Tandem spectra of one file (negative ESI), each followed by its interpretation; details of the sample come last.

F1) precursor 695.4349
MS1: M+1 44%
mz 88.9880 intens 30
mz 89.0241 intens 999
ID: Formula C38H64O11 ([M-H]-), rings plus double bonds: 7. No structure assigned. Eluted at 4.0 min. Energy setting: 30.

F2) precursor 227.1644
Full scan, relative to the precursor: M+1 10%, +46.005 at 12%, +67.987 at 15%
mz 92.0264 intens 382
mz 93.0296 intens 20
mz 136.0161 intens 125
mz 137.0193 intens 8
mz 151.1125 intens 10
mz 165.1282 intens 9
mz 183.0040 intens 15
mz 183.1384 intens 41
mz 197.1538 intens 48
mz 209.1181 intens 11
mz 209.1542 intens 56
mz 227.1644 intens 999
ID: Ion C13H23O3-, likely [M-H]- of C13H24O3; structure open. Confidence 0.96. Eluted at 4.0 min. Energy setting: 30.

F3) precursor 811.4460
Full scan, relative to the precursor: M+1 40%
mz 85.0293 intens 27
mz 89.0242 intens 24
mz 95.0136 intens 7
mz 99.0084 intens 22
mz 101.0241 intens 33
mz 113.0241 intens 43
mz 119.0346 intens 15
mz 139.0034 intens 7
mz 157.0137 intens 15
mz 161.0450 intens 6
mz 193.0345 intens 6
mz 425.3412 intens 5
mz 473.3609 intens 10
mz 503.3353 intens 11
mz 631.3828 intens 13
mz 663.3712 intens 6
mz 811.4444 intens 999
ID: The ion is C42H67O15-. Confidence 0.97. Eluted at 4.0 min. Energy setting: 30.

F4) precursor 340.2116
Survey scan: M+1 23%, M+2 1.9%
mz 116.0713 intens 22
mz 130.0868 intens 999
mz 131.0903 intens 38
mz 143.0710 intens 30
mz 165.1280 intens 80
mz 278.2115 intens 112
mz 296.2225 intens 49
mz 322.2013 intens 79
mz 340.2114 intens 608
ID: Ion C18H30NO5-, likely [M-H]- of C18H31NO5; structure open. Confidence 0.99. Eluted at 4.0 min. Energy setting: 30.

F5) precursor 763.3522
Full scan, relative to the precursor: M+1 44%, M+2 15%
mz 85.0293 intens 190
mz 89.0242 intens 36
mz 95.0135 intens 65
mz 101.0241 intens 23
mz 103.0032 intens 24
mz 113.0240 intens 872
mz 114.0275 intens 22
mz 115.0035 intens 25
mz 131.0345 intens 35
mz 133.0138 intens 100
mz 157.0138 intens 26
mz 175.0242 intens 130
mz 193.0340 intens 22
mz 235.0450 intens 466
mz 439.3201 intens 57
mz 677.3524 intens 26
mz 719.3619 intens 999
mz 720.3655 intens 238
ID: Ion C39H55O15-, likely [M-H]- of C39H56O15; structure open. Confidence 0.95. Eluted at 4.0 min. Energy setting: 30.

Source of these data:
Species: Medicago sativa (alfalfa silage)
Acquired on: Thermo Orbitrap Exploris 120
Material: alfalfa silage
Method: negative mode
Treatment: no inoculation (water spray control)
Sample: factor: No inoculation; sample source: CK Silage; chromatography: Reversed phase; Phenomenex Kinetex HILIC (50 x 2.1 mm, 2.6 μm)
Study: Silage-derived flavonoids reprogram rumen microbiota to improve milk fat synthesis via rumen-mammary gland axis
